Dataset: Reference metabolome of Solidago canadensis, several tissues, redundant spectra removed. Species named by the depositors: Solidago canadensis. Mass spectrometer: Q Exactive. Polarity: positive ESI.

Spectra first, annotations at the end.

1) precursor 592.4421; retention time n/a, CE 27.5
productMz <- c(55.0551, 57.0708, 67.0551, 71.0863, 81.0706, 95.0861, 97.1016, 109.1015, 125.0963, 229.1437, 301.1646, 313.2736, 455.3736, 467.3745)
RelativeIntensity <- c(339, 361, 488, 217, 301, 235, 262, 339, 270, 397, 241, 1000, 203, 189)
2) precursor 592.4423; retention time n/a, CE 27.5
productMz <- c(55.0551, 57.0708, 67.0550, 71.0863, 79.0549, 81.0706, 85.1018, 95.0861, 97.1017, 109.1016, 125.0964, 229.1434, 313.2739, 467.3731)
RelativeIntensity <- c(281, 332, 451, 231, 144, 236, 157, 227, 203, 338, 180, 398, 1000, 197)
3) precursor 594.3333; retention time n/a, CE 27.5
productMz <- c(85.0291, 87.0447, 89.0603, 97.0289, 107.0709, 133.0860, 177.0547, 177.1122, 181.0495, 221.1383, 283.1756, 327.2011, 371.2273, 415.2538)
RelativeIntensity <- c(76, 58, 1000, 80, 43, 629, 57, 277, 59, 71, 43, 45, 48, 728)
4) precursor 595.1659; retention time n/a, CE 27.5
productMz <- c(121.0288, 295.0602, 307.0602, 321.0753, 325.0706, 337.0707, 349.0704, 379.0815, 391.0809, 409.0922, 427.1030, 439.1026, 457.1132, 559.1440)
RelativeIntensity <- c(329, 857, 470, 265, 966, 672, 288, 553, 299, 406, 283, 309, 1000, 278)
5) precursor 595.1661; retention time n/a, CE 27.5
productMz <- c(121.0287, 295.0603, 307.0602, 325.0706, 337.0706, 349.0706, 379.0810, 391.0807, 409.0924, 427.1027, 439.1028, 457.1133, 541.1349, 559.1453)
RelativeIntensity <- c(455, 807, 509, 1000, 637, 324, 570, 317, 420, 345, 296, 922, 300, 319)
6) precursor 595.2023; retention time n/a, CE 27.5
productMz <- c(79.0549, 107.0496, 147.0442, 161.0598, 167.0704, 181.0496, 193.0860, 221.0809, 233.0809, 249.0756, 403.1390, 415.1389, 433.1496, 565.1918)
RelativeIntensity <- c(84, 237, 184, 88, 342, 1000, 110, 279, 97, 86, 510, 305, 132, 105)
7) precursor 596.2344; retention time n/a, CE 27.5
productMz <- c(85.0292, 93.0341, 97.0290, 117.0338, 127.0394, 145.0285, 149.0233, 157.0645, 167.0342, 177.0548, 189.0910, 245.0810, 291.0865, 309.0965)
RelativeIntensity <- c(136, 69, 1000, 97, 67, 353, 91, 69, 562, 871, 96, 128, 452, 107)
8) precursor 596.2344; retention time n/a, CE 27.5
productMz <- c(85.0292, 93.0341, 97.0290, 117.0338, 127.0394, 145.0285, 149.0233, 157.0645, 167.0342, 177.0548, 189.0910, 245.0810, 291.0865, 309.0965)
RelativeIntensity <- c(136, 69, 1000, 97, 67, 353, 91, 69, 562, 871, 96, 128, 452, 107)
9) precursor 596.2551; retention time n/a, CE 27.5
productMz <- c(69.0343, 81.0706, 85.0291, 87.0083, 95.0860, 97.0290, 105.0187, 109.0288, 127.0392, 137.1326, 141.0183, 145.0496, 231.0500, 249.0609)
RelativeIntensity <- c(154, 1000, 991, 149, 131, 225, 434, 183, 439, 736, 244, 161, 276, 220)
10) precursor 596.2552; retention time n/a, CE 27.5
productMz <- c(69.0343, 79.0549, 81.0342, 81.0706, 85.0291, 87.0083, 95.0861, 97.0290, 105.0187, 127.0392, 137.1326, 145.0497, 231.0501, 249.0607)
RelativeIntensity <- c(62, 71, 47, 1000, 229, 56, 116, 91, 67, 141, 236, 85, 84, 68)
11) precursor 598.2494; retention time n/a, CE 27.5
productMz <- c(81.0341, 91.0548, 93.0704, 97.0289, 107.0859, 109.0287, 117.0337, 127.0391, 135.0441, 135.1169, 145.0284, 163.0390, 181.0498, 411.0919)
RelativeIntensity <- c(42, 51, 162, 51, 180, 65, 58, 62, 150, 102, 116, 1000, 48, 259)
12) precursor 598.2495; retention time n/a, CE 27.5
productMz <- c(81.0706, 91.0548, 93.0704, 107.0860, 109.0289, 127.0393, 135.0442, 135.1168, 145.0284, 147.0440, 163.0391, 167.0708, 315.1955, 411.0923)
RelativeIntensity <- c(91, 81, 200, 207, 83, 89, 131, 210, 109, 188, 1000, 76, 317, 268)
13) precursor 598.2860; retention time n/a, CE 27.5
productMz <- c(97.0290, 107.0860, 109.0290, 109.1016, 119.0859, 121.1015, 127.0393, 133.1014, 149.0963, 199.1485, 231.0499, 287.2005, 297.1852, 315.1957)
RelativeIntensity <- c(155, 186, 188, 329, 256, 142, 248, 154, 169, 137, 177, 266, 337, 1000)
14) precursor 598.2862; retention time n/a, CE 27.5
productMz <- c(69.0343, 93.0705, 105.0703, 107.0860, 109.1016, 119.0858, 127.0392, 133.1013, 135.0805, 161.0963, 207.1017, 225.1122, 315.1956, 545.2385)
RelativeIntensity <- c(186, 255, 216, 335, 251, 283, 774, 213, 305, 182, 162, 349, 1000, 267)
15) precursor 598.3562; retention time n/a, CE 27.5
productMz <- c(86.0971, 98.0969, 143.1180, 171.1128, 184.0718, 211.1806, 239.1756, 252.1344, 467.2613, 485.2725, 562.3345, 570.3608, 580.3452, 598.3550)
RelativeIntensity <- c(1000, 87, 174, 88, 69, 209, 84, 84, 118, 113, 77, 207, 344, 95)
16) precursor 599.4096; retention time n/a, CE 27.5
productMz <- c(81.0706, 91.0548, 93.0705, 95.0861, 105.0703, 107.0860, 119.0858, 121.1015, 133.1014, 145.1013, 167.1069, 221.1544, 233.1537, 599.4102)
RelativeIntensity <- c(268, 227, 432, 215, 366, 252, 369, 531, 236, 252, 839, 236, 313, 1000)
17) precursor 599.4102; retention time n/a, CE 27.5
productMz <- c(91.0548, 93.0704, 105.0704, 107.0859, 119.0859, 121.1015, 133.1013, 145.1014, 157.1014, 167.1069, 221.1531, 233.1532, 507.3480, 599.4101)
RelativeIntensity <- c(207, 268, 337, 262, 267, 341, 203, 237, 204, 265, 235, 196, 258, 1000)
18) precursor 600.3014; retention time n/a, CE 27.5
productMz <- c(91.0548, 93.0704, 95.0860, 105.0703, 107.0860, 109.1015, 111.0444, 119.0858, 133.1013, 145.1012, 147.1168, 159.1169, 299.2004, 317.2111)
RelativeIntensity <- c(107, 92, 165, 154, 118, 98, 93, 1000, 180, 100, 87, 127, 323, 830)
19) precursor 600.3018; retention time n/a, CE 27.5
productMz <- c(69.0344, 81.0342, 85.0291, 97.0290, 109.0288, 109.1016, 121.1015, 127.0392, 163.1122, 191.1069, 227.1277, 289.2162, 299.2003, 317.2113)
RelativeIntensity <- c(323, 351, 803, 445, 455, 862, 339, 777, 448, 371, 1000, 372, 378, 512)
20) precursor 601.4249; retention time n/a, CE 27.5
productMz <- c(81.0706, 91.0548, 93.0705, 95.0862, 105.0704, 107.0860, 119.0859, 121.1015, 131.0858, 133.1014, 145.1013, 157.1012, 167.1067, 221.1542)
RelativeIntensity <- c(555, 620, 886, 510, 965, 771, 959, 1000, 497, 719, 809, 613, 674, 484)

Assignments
1 (592.4421): Likely formula C31H58O9 ([M+NH4]+, ion C31H62NO9+). Confidence 0.96.
Assigned peaks: m/z 55.0551 C4H7+; m/z 57.0708 C4H9+; m/z 67.0551 C5H7+; m/z 71.0863 C5H11+; m/z 81.0706 C6H9+; m/z 95.0861 C7H11+; m/z 97.1016 C7H13+; m/z 109.1015 C8H13+; m/z 125.0963 C8H13O+; m/z 229.1437 C12H21O4+; m/z 301.1646 C15H25O6+; m/z 313.2736 C19H37O3+; m/z 455.3736 C27H51O5+; m/z 467.3745 C28H51O5+
2 (592.4423): Likely formula C31H58O9 ([M+NH4]+, ion C31H62NO9+).
Assigned peaks: m/z 55.0551 C4H7+; m/z 57.0708 C4H9+; m/z 67.0550 C5H7+; m/z 71.0863 C5H11+; m/z 79.0549 C6H7+; m/z 81.0706 C6H9+; m/z 85.1018 C6H13+; m/z 95.0861 C7H11+; m/z 97.1017 C7H13+; m/z 109.1016 C8H13+; m/z 125.0964 C8H13O+; m/z 229.1434 C12H21O4+; m/z 313.2739 C19H37O3+; m/z 467.3731 C28H51O5+
3 (594.3333): Likely formula C24H48O15 ([M+NH4]+, ion C24H52NO15+). Class: Organooxygen compounds. Confidence 0.96.
Chance of each structure for C24H48O15 [M+NH4]+: OCCOCCOCCOCCOCCOCCOCCOCCOCCOC1OC(CO)C(O)C(O)C1O (in silico), p=21%; none of these, p=79%
Assigned peaks: m/z 85.0291 C4H5O2+; m/z 87.0447 C4H7O2+; m/z 89.0603 C4H9O2+; m/z 97.0289 C5H5O2+; m/z 107.0709 C4H11O3+; m/z 133.0860 C6H13O3+; m/z 177.0547 C10H9O3+; m/z 177.1122 C8H17O4+; m/z 181.0495 C9H9O4+; m/z 221.1383 C10H21O5+; m/z 283.1756 C12H27O7+; m/z 327.2011 C14H31O8+; m/z 371.2273 C16H35O9+; m/z 415.2538 C18H39O10+
4 (595.1659): [M+H]+ of Vicenin 2 (C27H30O15); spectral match. O=c1cc(-c2ccc(O)cc2)oc2c(C3OC(CO)C(O)C(O)C3O)c(O)c(C3OC(CO)C(O)C(O)C3O)c(O)c12 Ambiguous: 5,7-dihydroxy-3-(4-hydroxyphenyl)-6,8-bis[3,4,5-trihydroxy-6-(hydroxymethyl)oxan-2-yl]chromen-4-one (O=c1c(-c2ccc(O)cc2)coc2c(C3OC(CO)C(O)C(O)C3O)c(O)c(C3OC(CO)C(O)C(O)C3O)c(O)c12) fits too.
Assigned peaks: m/z 121.0288 C7H5O2+; m/z 295.0602 C17H11O5+; m/z 307.0602 C18H11O5+; m/z 325.0706 C18H13O6+; m/z 337.0707 C19H13O6+; m/z 427.1030 C22H19O9+; m/z 457.1132 C23H21O10+; m/z 559.1440 C27H27O13+ (loss of 2 H2O)
5 (595.1661): [M+H]+, C27H30O15, O=c1cc(-c2ccc(O)cc2)oc2c(C3OC(CO)C(O)C(O)C3O)c(O)c(C3OC(CO)C(O)C(O)C3O)c(O)c12, Vicenin 2 [level 2]. Class: Phenylpropanoids and polyketides > Flavonoids.
Assigned peaks: m/z 121.0287 C7H5O2+; m/z 295.0603 C17H11O5+; m/z 307.0602 C18H11O5+; m/z 325.0706 C18H13O6+; m/z 337.0706 C19H13O6+; m/z 427.1027 C22H19O9+; m/z 457.1133 C23H21O10+; m/z 541.1349 C27H25O12+ (loss of 3 H2O); m/z 559.1453 C27H27O13+ (loss of 2 H2O)
6 (595.2023): The ion is C28H35O14+. Class: Lignan glycosides.
Assigned peaks: m/z 79.0549 C6H7+; m/z 107.0496 C7H7O+; m/z 147.0442 C9H7O2+; m/z 161.0598 C10H9O2+; m/z 167.0704 C9H11O3+; m/z 181.0496 C9H9O4+; m/z 193.0860 C11H13O3+; m/z 221.0809 C12H13O4+; m/z 233.0809 C13H13O4+; m/z 249.0756 C13H13O5+; m/z 403.1390 C21H23O8+; m/z 415.1389 C22H23O8+; m/z 433.1496 C22H25O9+; m/z 565.1918 C27H33O13+ (loss of CH2O)
7 (596.2344): Likely formula C28H34O13 ([M+NH4]+, ion C28H38NO13+). Confidence 0.99.
Assigned peaks: m/z 85.0292 C4H5O2+; m/z 93.0341 C6H5O+; m/z 97.0290 C5H5O2+; m/z 117.0338 C8H5O+; m/z 127.0394 C6H7O3+; m/z 145.0285 C9H5O2+; m/z 149.0233 C8H5O3+; m/z 157.0645 C11H9O+; m/z 167.0342 C8H7O4+; m/z 177.0548 C10H9O3+; m/z 189.0910 C12H13O2+; m/z 245.0810 C14H13O4+; m/z 291.0865 C15H15O6+; m/z 309.0965 C15H17O7+
8 (596.2344): Likely formula C28H34O13 ([M+NH4]+, ion C28H38NO13+). Confidence 0.99.
Assigned peaks: m/z 85.0292 C4H5O2+; m/z 93.0341 C6H5O+; m/z 97.0290 C5H5O2+; m/z 117.0338 C8H5O+; m/z 127.0394 C6H7O3+; m/z 145.0285 C9H5O2+; m/z 149.0233 C8H5O3+; m/z 157.0645 C11H9O+; m/z 167.0342 C8H7O4+; m/z 177.0548 C10H9O3+; m/z 189.0910 C12H13O2+; m/z 245.0810 C14H13O4+; m/z 291.0865 C15H15O6+; m/z 309.0965 C15H17O7+
9 (596.2551): Likely formula C25H38O15 ([M+NH4]+, ion C25H42NO15+). Confidence 0.98.
Assigned peaks: m/z 69.0343 C4H5O+; m/z 81.0706 C6H9+; m/z 85.0291 C4H5O2+; m/z 87.0083 C3H3O3+; m/z 95.0860 C7H11+; m/z 97.0290 C5H5O2+; m/z 105.0187 C3H5O4+; m/z 109.0288 C6H5O2+; m/z 127.0392 C6H7O3+; m/z 137.1326 C10H17+; m/z 141.0183 C6H5O4+; m/z 145.0496 C6H9O4+; m/z 231.0500 C9H11O7+; m/z 249.0609 C9H13O8+
10 (596.2552): Likely formula C25H38O15 ([M+NH4]+, ion C25H42NO15+). Confidence 0.98.
Assigned peaks: m/z 69.0343 C4H5O+; m/z 79.0549 C6H7+; m/z 81.0342 C5H5O+; m/z 81.0706 C6H9+; m/z 85.0291 C4H5O2+; m/z 87.0083 C3H3O3+; m/z 95.0861 C7H11+; m/z 97.0290 C5H5O2+; m/z 105.0187 C3H5O4+; m/z 127.0392 C6H7O3+; m/z 137.1326 C10H17+; m/z 145.0497 C6H9O4+; m/z 231.0501 C9H11O7+; m/z 249.0607 C9H13O8+
11 (598.2494): Likely formula C28H36O13 ([M+NH4]+, ion C28H40NO13+).
Assigned peaks: m/z 81.0341 C5H5O+; m/z 91.0548 C7H7+; m/z 93.0704 C7H9+; m/z 97.0289 C5H5O2+; m/z 107.0859 C8H11+; m/z 109.0287 C6H5O2+; m/z 117.0337 C8H5O+; m/z 127.0391 C6H7O3+; m/z 135.0441 C8H7O2+; m/z 135.1169 C10H15+; m/z 145.0284 C9H5O2+; m/z 163.0390 C9H7O3+; m/z 181.0498 C9H9O4+; m/z 411.0919 C18H19O11+
12 (598.2495): Likely formula C28H36O13 ([M+NH4]+, ion C28H40NO13+).
Assigned peaks: m/z 81.0706 C6H9+; m/z 91.0548 C7H7+; m/z 93.0704 C7H9+; m/z 107.0860 C8H11+; m/z 109.0289 C6H5O2+; m/z 127.0393 C6H7O3+; m/z 135.0442 C8H7O2+; m/z 135.1168 C10H15+; m/z 145.0284 C9H5O2+; m/z 147.0440 C9H7O2+; m/z 163.0391 C9H7O3+; m/z 167.0708 C9H11O3+; m/z 315.1955 C20H27O3+; m/z 411.0923 C18H19O11+
13 (598.2860): Likely formula C29H40O12 ([M+NH4]+, ion C29H44NO12+).
Assigned peaks: m/z 97.0290 C5H5O2+; m/z 107.0860 C8H11+; m/z 109.0290 C6H5O2+; m/z 109.1016 C8H13+; m/z 119.0859 C9H11+; m/z 121.1015 C9H13+; m/z 127.0393 C6H7O3+; m/z 133.1014 C10H13+; m/z 149.0963 C10H13O+; m/z 199.1485 C15H19+; m/z 231.0499 C9H11O7+; m/z 287.2005 C19H27O2+; m/z 297.1852 C20H25O2+; m/z 315.1957 C20H27O3+
14 (598.2862): Likely formula C29H40O12 ([M+NH4]+, ion C29H44NO12+).
Assigned peaks: m/z 69.0343 C4H5O+; m/z 93.0705 C7H9+; m/z 105.0703 C8H9+; m/z 107.0860 C8H11+; m/z 109.1016 C8H13+; m/z 119.0858 C9H11+; m/z 127.0392 C6H7O3+; m/z 133.1013 C10H13+; m/z 135.0805 C9H11O+; m/z 161.0963 C11H13O+; m/z 207.1017 C12H15O3+; m/z 225.1122 C12H17O4+; m/z 315.1956 C20H27O3+; m/z 545.2385 C29H37O10+ (loss of 2 H2O + NH3)
15 (598.3562): Likely formula C27H47N7O8 ([M+H]+, ion C27H48N7O8+). Class: Carboxylic acids and derivatives.
Assigned peaks: m/z 86.0971 C5H12N+; m/z 98.0969 C6H12N+; m/z 143.1180 C7H15N2O+; m/z 171.1128 C8H15N2O2+; m/z 184.0718 C7H10N3O3+; m/z 211.1806 C12H23N2O+; m/z 239.1756 C13H23N2O2+; m/z 252.1344 C12H18N3O3+; m/z 467.2613 C21H35N6O6+; m/z 485.2725 C21H37N6O7+; m/z 562.3345 C27H44N7O6+ (loss of 2 H2O); m/z 570.3608 C26H48N7O7+ (loss of CO); m/z 580.3452 C27H46N7O7+ (loss of H2O); m/z 598.3550 precursor
16 (599.4096): The ion is C40H55O4+. Class: Prenol lipids.
Assigned peaks: m/z 81.0706 C6H9+; m/z 91.0548 C7H7+; m/z 93.0705 C7H9+; m/z 95.0861 C7H11+; m/z 105.0703 C8H9+; m/z 107.0860 C8H11+; m/z 119.0858 C9H11+; m/z 121.1015 C9H13+; m/z 133.1014 C10H13+; m/z 145.1013 C11H13+; m/z 167.1069 C10H15O2+; m/z 221.1544 C14H21O2+; m/z 233.1537 C15H21O2+; m/z 599.4102 precursor
17 (599.4102): The ion is C40H55O4+. Class: Prenol lipids. Confidence 0.94.
Assigned peaks: m/z 91.0548 C7H7+; m/z 93.0704 C7H9+; m/z 105.0704 C8H9+; m/z 107.0859 C8H11+; m/z 119.0859 C9H11+; m/z 121.1015 C9H13+; m/z 133.1013 C10H13+; m/z 145.1014 C11H13+; m/z 157.1014 C12H13+; m/z 167.1069 C10H15O2+; m/z 233.1532 C15H21O2+; m/z 507.3480 C33H47O4+ (loss of C7H8); m/z 599.4101 precursor
18 (600.3014): Likely formula C29H42O12 ([M+NH4]+, ion C29H46NO12+). Confidence 0.99.
Assigned peaks: m/z 91.0548 C7H7+; m/z 93.0704 C7H9+; m/z 95.0860 C7H11+; m/z 105.0703 C8H9+; m/z 107.0860 C8H11+; m/z 109.1015 C8H13+; m/z 111.0444 C6H7O2+; m/z 119.0858 C9H11+; m/z 133.1013 C10H13+; m/z 145.1012 C11H13+; m/z 147.1168 C11H15+; m/z 159.1169 C12H15+; m/z 299.2004 C20H27O2+; m/z 317.2111 C20H29O3+
19 (600.3018): Likely formula C29H42O12 ([M+NH4]+, ion C29H46NO12+).
Assigned peaks: m/z 69.0344 C4H5O+; m/z 81.0342 C5H5O+; m/z 85.0291 C4H5O2+; m/z 97.0290 C5H5O2+; m/z 109.0288 C6H5O2+; m/z 109.1016 C8H13+; m/z 121.1015 C9H13+; m/z 127.0392 C6H7O3+; m/z 163.1122 C11H15O+; m/z 191.1069 C12H15O2+; m/z 227.1277 C12H19O4+; m/z 289.2162 C19H29O2+; m/z 299.2003 C20H27O2+; m/z 317.2113 C20H29O3+
20 (601.4249): The ion is C40H57O4+. Confidence 0.99.
Assigned peaks: m/z 81.0706 C6H9+; m/z 91.0548 C7H7+; m/z 93.0705 C7H9+; m/z 95.0862 C7H11+; m/z 105.0704 C8H9+; m/z 107.0860 C8H11+; m/z 119.0859 C9H11+; m/z 121.1015 C9H13+; m/z 131.0858 C10H11+; m/z 133.1014 C10H13+; m/z 145.1013 C11H13+; m/z 157.1012 C12H13+; m/z 167.1067 C10H15O2+; m/z 221.1542 C14H21O2+
